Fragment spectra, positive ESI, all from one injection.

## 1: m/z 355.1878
105.0681 -> I=3
133.0990 -> I=4
147.1145 -> I=4
159.1168 -> I=7 C12H15+
161.1325 -> I=5 C12H17+
213.1640 -> I=4 C16H21+
337.1772 -> I=88 C20H26NaO3+ (loss of H2O)
337.2520 -> I=3
338.1807 -> I=11
355.1882 -> I=100 precursor
C20H28NaO4+; most likely C20H28O4 as [M+Na]+. No structure assigned. (p = 0.96). RT 4.6 min.

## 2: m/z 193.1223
91.0546 -> I=4 C7H7+
105.0703 -> I=17 C8H9+ (loss of C4H8O2)
119.0858 -> I=100 C9H11+ (loss of C3H6O2)
120.0884 -> I=4
135.0441 -> I=6
137.0962 -> I=4
147.1168 -> I=83 C11H15+ (loss of CH2O2)
148.1201 -> I=5
175.1117 -> I=6 C12H15O+ (loss of H2O)
193.1223 -> I=27 precursor
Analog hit: Methyl jasmonate | CCC=CCC1C(=O)CCC1CC(=O)OC | [M+H-H2O]+ | delta -14.0157 | -CH2. Ion formula C12H17O2+. The link is tentative. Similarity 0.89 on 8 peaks. RT 4.6 min.

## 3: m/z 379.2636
109.1018 -> I=14 C8H13+
121.1014 -> I=15 C9H13+
199.1482 -> I=17 C15H19+
227.1431 -> I=20 C16H19O+
237.1642 -> I=19 C18H21+
241.1587 -> I=14 C17H21O+
267.1744 -> I=55 C19H23O+
349.2528 -> I=15 C25H33O+ (loss of CH2O)
361.2520 -> I=31 C26H33O+ (loss of H2O)
379.2623 -> I=100 precursor
Formula only (level 4): ion C26H35O2+; adduct uncertain. RT 4.6 min.

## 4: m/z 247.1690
93.0704 -> I=7 C7H9+
95.0858 -> I=6 C7H11+
105.0701 -> I=8 C8H9+
124.0872 -> I=17
131.0853 -> I=7 C10H11+
145.1014 -> I=9 C11H13+
173.1325 -> I=100 C13H17+ (loss of C3H6O2)
201.1641 -> I=16 C15H21+ (loss of CH2O2)
229.1585 -> I=8 C16H21O+ (loss of H2O)
247.1693 -> I=36 precursor
The ion is C16H23O2+. (p = 1.00). RT 4.6 min.

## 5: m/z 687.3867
337.1776 -> I=31 C20H26NaO3+
338.1806 -> I=4
355.1879 -> I=100 C20H28NaO4+
356.1915 -> I=11
The ion is C40H56NaO8+. (p = 0.96). RT 4.6 min.

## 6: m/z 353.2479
145.1014 -> I=8 C11H13+
157.1014 -> I=8 C12H13+
159.1166 -> I=10 C12H15+
173.1325 -> I=9 C13H17+
211.1478 -> I=11 C16H19+
229.1583 -> I=8 C16H21O+
243.1740 -> I=10 C17H23O+
317.2267 -> I=8 C24H29+ (loss of 2 H2O)
335.2369 -> I=41 C24H31O+ (loss of H2O)
353.2484 -> I=100 precursor
The ion is C24H33O2+. May be an in-source fragment. (p = 1.00). RT 4.7 min.

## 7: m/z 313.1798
81.0705 -> I=6 C6H9+
119.0856 -> I=6 C9H11+
173.1328 -> I=8 C13H17+
197.1326 -> I=8 C15H17+
199.1473 -> I=14
225.1281 -> I=6 C16H17O+ (loss of C4H8O2)
239.1794 -> I=22 C18H23+ (loss of C2H2O3)
267.1745 -> I=37 C19H23O+ (loss of CH2O2)
295.1703 -> I=8 C20H23O2+ (loss of H2O)
313.1803 -> I=100 precursor
The ion is C20H25O3+. (p = 1.00). RT 4.7 min.

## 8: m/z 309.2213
81.0705 -> I=7 C6H9+
107.0861 -> I=6 C8H11+
185.1329 -> I=9 C14H17+
199.1490 -> I=7 C15H19+
211.1490 -> I=8 C16H19+ (loss of C6H10O)
235.1474 -> I=9
251.1793 -> I=24 C19H23+ (loss of C3H6O)
281.2250 -> I=9
291.2110 -> I=24 C22H27+ (loss of H2O)
309.2221 -> I=100 precursor
The ion is C22H29O+. (p = 0.97). RT 4.7 min.

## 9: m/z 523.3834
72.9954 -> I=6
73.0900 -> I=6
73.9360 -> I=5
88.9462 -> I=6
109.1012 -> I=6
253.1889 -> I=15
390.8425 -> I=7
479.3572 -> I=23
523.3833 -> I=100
No annotation. RT 4.7 min.

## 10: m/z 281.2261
95.0861 -> I=7 C7H11+
105.0705 -> I=8 C8H9+
109.1014 -> I=8 C8H13+
157.1016 -> I=8 C12H13+
159.1169 -> I=8 C12H15+
185.1324 -> I=15 C14H17+ (loss of C7H12)
199.1483 -> I=8 C15H19+ (loss of C6H10)
211.1479 -> I=14 C16H19+ (loss of C5H10)
225.1632 -> I=12
281.2263 -> I=100 precursor
The ion is C21H29+. (p = 1.00). RT 4.7 min.

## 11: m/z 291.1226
69.0706 -> I=17 C5H9+
97.0653 -> I=23 C6H9O+
149.0596 -> I=14 C9H9O2+
177.0547 -> I=37 C10H9O3+
195.0653 -> I=100 C10H11O4+ (loss of C6H8O)
203.1065 -> I=8 C13H15O2+ (loss of C3H4O3)
205.1223 -> I=7 C13H17O2+ (loss of C3H2O3)
245.1169 -> I=22 C15H17O3+ (loss of CH2O2)
273.1122 -> I=20 C16H17O4+ (loss of H2O)
291.1227 -> I=33 precursor
C16H19O5+; most likely C16H18O5 as [M+H]+. No structure assigned. (p = 0.80). RT 4.7 min.

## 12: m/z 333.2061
95.0859 -> I=15 C7H11+
121.1014 -> I=34 C9H13+
145.1014 -> I=25 C11H13+
159.1167 -> I=17 C12H15+
241.1945 -> I=14
243.2112 -> I=15 C18H27+ (loss of C2H2O4)
269.1902 -> I=54 C19H25O+ (loss of CH2O2 + H2O)
287.2009 -> I=54 C19H27O2+ (loss of CH2O2)
315.1954 -> I=51 C20H27O3+ (loss of H2O)
333.2048 -> I=100 precursor
C20H29O4+; most likely C20H28O4 as [M+H]+. No structure assigned. (p = 0.91). RT 4.7 min.

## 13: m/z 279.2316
55.0550 -> I=9 C4H7+
67.0550 -> I=46 C5H7+
79.0549 -> I=9 C6H7+
81.0705 -> I=56 C6H9+
95.0859 -> I=45 C7H11+
109.1015 -> I=19 C8H13+
123.1172 -> I=12 C9H15+
137.1326 -> I=10 C10H17+
219.0563 -> I=27
279.2317 -> I=100 precursor
The ion is C18H31O2+. Likely class: Fatty Acyls. (p = 1.00). RT 4.8 min.

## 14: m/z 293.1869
55.0551 -> I=4
81.0704 -> I=5 C6H9+
83.0860 -> I=7 C6H11+
108.0812 -> I=31 C7H10N+
126.0916 -> I=8 C7H12NO+
150.0913 -> I=13 C9H12NO+
151.1116 -> I=10 C10H15O+
168.1019 -> I=100 C9H14NO2+
275.2010 -> I=5
293.1832 -> I=6 precursor
The ion is C16H25N2O3+. (p = 0.98). RT 4.8 min.

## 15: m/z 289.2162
95.0859 -> I=20 C7H11+
109.1016 -> I=25 C8H13+
121.1014 -> I=26 C9H13+
135.1169 -> I=20 C10H15+
145.1010 -> I=18 C11H13+
159.1164 -> I=18 C12H15+
215.1796 -> I=100 C16H23+ (loss of C3H6O2)
243.2097 -> I=32
271.2047 -> I=19
289.2161 -> I=78 precursor
The ion is C19H29O2+. (p = 1.00). RT 4.8 min.

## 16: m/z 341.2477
81.0704 -> I=15 C6H9+
95.0859 -> I=15 C7H11+
107.0858 -> I=20 C8H11+
133.1011 -> I=19 C10H13+
145.1013 -> I=29 C11H13+
147.1170 -> I=18 C11H15+
159.1171 -> I=21 C12H15+
199.1485 -> I=21 C15H19+
323.2372 -> I=17 C23H31O+ (loss of H2O)
341.2472 -> I=100 precursor
The ion is C23H33O2+. Likely class: Steroids and steroid derivatives. (p = 1.00). RT 4.8 min.

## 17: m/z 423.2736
81.0705 -> I=18 C6H9+
93.0704 -> I=21 C7H9+
95.0860 -> I=29 C7H11+
107.0857 -> I=18 C8H11+
145.1015 -> I=17 C11H13+
147.1168 -> I=19 C11H15+
341.2473 -> I=29 C23H33O2+ (loss of CH6O4)
351.2308 -> I=21
405.2633 -> I=100 C24H37O5+ (loss of H2O)
406.2665 -> I=15
C24H39O6+; most likely C24H38O6 as [M+H]+. No structure assigned. (p = 0.93). RT 4.8 min.

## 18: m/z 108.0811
65.0392 -> I=3 C5H5+ (loss of C2H5N)
67.0549 -> I=26 C5H7+ (loss of C2H3N)
67.9356 -> I=13
79.0547 -> I=11 C6H7+ (loss of CH3N)
81.0705 -> I=15 C6H9+ (loss of HCN)
85.0074 -> I=5
91.0548 -> I=10 C7H7+ (loss of NH3)
93.0577 -> I=5 C6H7N+•
105.0704 -> I=3
108.0811 -> I=100 precursor
The ion is C7H10N+. (p = 1.00). RT 4.9 min.

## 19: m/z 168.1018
79.0548 -> I=8 C6H7+ (loss of C3H7NO2)
84.9602 -> I=24
85.0655 -> I=4 C5H9O+ (loss of C4H5NO)
107.0857 -> I=8 C8H11+ (loss of CH3NO2)
108.0811 -> I=100 C7H10N+ (loss of C2H4O2)
109.0846 -> I=5
121.1020 -> I=6
149.0960 -> I=5
150.0912 -> I=11 C9H12NO+ (loss of H2O)
168.1027 -> I=27 precursor
The ion is C9H14NO2+. (p = 1.00). RT 4.9 min.

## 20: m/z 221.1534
81.0704 -> I=22 C6H9+
93.0703 -> I=24 C7H9+
107.0859 -> I=39 C8H11+
119.0858 -> I=20 C9H11+
159.1167 -> I=16 C12H15+ (loss of C2H6O2)
161.1324 -> I=100 C12H17+ (loss of C2H4O2)
175.1481 -> I=17 C13H19+ (loss of CH2O2)
185.1324 -> I=20 C14H17+ (loss of 2 H2O)
203.1428 -> I=38 C14H19O+ (loss of H2O)
221.1536 -> I=69 precursor
The ion is C14H21O2+. (p = 1.00). RT 5.0 min.

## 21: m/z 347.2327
119.0857 -> I=5 C9H11+
130.0652 -> I=5 C9H8N+
149.0709 -> I=9 C8H9N2O+
175.0865 -> I=9 C10H11N2O+
192.0652 -> I=9 C10H10NO3+
218.0811 -> I=15 C12H12NO3+
221.0919 -> I=14 C11H13N2O3+
287.2117 -> I=6 C18H27N2O+ (loss of C2H4O2)
330.2060 -> I=7 C20H28NO3+ (loss of NH3)
347.2326 -> I=100 precursor
C20H31N2O3+; most likely C20H30N2O3 as [M+H]+. No structure assigned. (p = 0.89). RT 5.0 min.

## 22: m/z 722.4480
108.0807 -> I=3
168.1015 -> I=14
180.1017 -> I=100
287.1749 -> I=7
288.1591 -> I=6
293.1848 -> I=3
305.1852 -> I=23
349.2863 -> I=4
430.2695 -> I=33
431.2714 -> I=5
No annotation. RT 5.0 min.

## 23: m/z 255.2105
81.0703 -> I=9 C6H9+
109.1016 -> I=8 C8H13+
133.1008 -> I=7 C10H13+
145.1013 -> I=12 C11H13+
147.1164 -> I=8 C11H15+
159.1166 -> I=11 C12H15+ (loss of C7H12)
171.1164 -> I=10 C13H15+ (loss of C6H12)
173.1324 -> I=15 C13H17+ (loss of C6H10)
199.1480 -> I=15 C15H19+ (loss of C4H8)
255.2106 -> I=100 precursor
The ion is C19H27+. (p = 1.00). RT 5.1 min.

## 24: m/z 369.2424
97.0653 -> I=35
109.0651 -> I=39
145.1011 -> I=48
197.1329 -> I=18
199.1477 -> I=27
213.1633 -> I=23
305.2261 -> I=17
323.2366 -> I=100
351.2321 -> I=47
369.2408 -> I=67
Unknown. RT 5.1 min.

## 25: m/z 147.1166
67.0549 -> I=6 C5H7+ (loss of C6H8)
69.0705 -> I=5 C5H9+ (loss of C6H6)
79.0548 -> I=5 C6H7+ (loss of C5H8)
81.0704 -> I=6 C6H9+ (loss of C5H6)
91.0547 -> I=25 C7H7+ (loss of C4H8)
93.0704 -> I=4 C7H9+ (loss of C4H6)
105.0702 -> I=58 C8H9+ (loss of C3H6)
119.0856 -> I=44 C9H11+ (loss of C2H4)
124.0149 -> I=4
147.1167 -> I=100 precursor
The ion is C11H15+. (p = 1.00). RT 5.1 min.

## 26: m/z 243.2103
81.0704 -> I=14 C6H9+
95.0859 -> I=15 C7H11+
107.0858 -> I=9 C8H11+
133.1013 -> I=10 C10H13+
135.1168 -> I=13 C10H15+
147.1167 -> I=18 C11H15+ (loss of C7H12)
149.1324 -> I=11 C11H17+ (loss of C7H10)
161.1325 -> I=11 C12H17+ (loss of C6H10)
187.1479 -> I=12 C14H19+ (loss of C4H8)
243.2105 -> I=100 precursor
The ion is C18H27+. (p = 1.00). RT 5.1 min.

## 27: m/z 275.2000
81.0704 -> I=16 C6H9+
95.0860 -> I=26 C7H11+
119.0857 -> I=17 C9H11+
121.1013 -> I=16 C9H13+
133.1012 -> I=26 C10H13+
135.1168 -> I=28 C10H15+
147.1167 -> I=21 C11H15+
161.1323 -> I=23 C12H17+
257.1897 -> I=16 C18H25O+ (loss of H2O)
275.2003 -> I=100 precursor
The ion is C18H27O2+. (p = 1.00). RT 5.1 min.

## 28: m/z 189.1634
81.0704 -> I=14 C6H9+
93.0703 -> I=12 C7H9+ (loss of C7H12)
95.0859 -> I=24 C7H11+ (loss of C7H10)
105.0702 -> I=8 C8H9+ (loss of C6H12)
107.0858 -> I=22 C8H11+ (loss of C6H10)
109.1014 -> I=8 C8H13+ (loss of C6H8)
119.0856 -> I=9 C9H11+ (loss of C5H10)
133.1012 -> I=22 C10H13+ (loss of C4H8)
147.1167 -> I=13 C11H15+ (loss of C3H6)
189.1636 -> I=100 precursor
The ion is C14H21+. (p = 1.00). RT 5.1 min.

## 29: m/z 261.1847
95.0859 -> I=23 C7H11+
105.0701 -> I=25 C8H9+
107.0859 -> I=23 C8H11+
119.0857 -> I=35 C9H11+
133.1011 -> I=29 C10H13+
147.1166 -> I=32 C11H15+
161.1323 -> I=20 C12H17+
201.1637 -> I=31 C15H21+ (loss of C2H4O2)
243.1741 -> I=23 C17H23O+ (loss of H2O)
261.1847 -> I=100 precursor
The ion is C17H25O2+. (p = 1.00). RT 5.1 min.

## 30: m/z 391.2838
95.0860 -> I=18 C7H11+
107.0858 -> I=20 C8H11+
121.1013 -> I=21 C9H13+
147.1166 -> I=21 C11H15+
215.1792 -> I=67 C16H23+
309.2571 -> I=30 C23H33+ (loss of CH6O4)
327.2679 -> I=100 C23H35O+ (loss of CH2O2 + H2O)
337.2522 -> I=18 C24H33O+ (loss of 3 H2O)
355.2630 -> I=56 C24H35O2+ (loss of 2 H2O)
373.2733 -> I=42 C24H37O3+ (loss of H2O)
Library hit: 12-Ketolithocholic acid; C24H38O4; [M+H]+; CC(CCC(=O)O)C1CCC2C3CCC4CC(O)CCC4(C)C3CC(=O)C12C. RT 5.1 min.

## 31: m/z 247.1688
81.0704 -> I=20 C6H9+
95.0859 -> I=18 C7H11+
105.0701 -> I=35 C8H9+
119.0856 -> I=37 C9H11+
133.1011 -> I=26 C10H13+
147.1167 -> I=35 C11H15+
187.1479 -> I=50 C14H19+ (loss of C2H4O2)
211.1479 -> I=28 C16H19+ (loss of 2 H2O)
229.1585 -> I=18 C16H21O+ (loss of H2O)
247.1690 -> I=100 precursor
The ion is C16H23O2+. (p = 1.00). RT 5.1 min.

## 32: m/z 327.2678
107.0858 -> I=16 C8H11+
147.1167 -> I=19 C11H15+
149.1324 -> I=12 C11H17+
159.1167 -> I=9 C12H15+
161.1323 -> I=18 C12H17+
201.1635 -> I=17 C15H21+
213.1636 -> I=9 C16H21+
215.1793 -> I=100 C16H23+
309.2571 -> I=33 C23H33+ (loss of H2O)
327.2678 -> I=84 precursor
The ion is C23H35O+. (p = 1.00). RT 5.1 min.

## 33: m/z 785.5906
81.0704 -> I=26 C6H9+
135.1171 -> I=13 C10H15+
149.1324 -> I=8 C11H17+
161.1324 -> I=21 C12H17+
175.1479 -> I=9 C13H19+
189.1635 -> I=8 C14H21+
221.1538 -> I=10 C14H21O2+
339.2678 -> I=8 C24H35O+
357.2785 -> I=100 C24H37O2+
358.2826 -> I=9
The ion is C48H81O8+. (p = 1.00). RT 5.1 min.
Chance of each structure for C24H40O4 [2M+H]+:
- 0.30 Hyodeoxycholic acid, CC(CCC(=O)O)C1CCC2C3CC(O)C4CC(O)CCC4(C)C3CCC12C
- 0.12 ChenoDeoxyCholic acid, CC(CCC(=O)O)C1CCC2C3C(O)CC4CC(O)CCC4(C)C3CCC12C
- 0.04 CC(CCC(=O)O)C1CCC2C3CCC4CC(O)CCC4(C)C3C(O)CC12C
- 0.54 something else

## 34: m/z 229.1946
95.0859 -> I=9 C7H11+
119.0857 -> I=9 C9H11+
121.1013 -> I=8 C9H13+
133.1012 -> I=13 C10H13+ (loss of C7H12)
135.1168 -> I=11 C10H15+ (loss of C7H10)
147.1166 -> I=11 C11H15+ (loss of C6H10)
159.1166 -> I=11 C12H15+ (loss of C5H10)
173.1324 -> I=12 C13H17+ (loss of C4H8)
211.1480 -> I=8
229.1948 -> I=100 precursor
The ion is C17H25+. (p = 0.99). RT 5.1 min.

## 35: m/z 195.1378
81.0704 -> I=29 C6H9+
93.0703 -> I=16 C7H9+
95.0859 -> I=14 C7H11+
107.0858 -> I=20 C8H11+ (loss of C4H8O2)
135.0441 -> I=12
135.1168 -> I=100 C10H15+ (loss of C2H4O2)
149.1325 -> I=13 C11H17+ (loss of CH2O2)
159.1166 -> I=11 C12H15+ (loss of 2 H2O)
177.1273 -> I=33 C12H17O+ (loss of H2O)
195.1379 -> I=22 precursor
The ion is C12H19O2+. Likely class: Lactones. (p = 1.00). RT 5.2 min.

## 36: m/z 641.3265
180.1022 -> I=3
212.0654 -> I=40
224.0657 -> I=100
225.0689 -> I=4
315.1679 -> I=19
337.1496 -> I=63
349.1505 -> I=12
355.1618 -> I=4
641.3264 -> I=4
No confident match or formula. RT 5.2 min.

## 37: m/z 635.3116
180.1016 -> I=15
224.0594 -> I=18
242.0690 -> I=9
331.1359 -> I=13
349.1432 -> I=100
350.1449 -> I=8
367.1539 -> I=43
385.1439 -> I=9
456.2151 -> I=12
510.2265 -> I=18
No confident match or formula. RT 5.2 min.

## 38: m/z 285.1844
95.0859 -> I=16 C7H11+
109.1014 -> I=55 C8H13+
131.0855 -> I=100 C10H11+
133.1011 -> I=60 C10H13+
143.0854 -> I=18 C11H11+
157.1010 -> I=25 C12H13+
163.0751 -> I=26 C10H11O2+
203.1064 -> I=23 C13H15O2+ (loss of C6H10)
239.1791 -> I=30 C18H23+ (loss of CH2O2)
285.1845 -> I=65 precursor
The ion is C19H25O2+. (p = 1.00). RT 5.2 min.

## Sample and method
Sample origin: Rattus norvegicus
Acquired on: Q Exactive
Preparation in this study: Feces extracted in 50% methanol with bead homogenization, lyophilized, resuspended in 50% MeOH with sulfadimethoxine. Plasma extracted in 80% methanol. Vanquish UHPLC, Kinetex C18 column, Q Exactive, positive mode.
Treatment: prebiotic diet (GOS and polydextrose)
Latitude and longitude as deposited: 42.06 N, 87.67 W
Material: feces
Strain: Sprague Dawley
Time: time point 2
Extract: methanol-water methanol-water (1:1)
Method: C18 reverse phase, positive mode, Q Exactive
Project: ONR Primary - Stool and Plasma
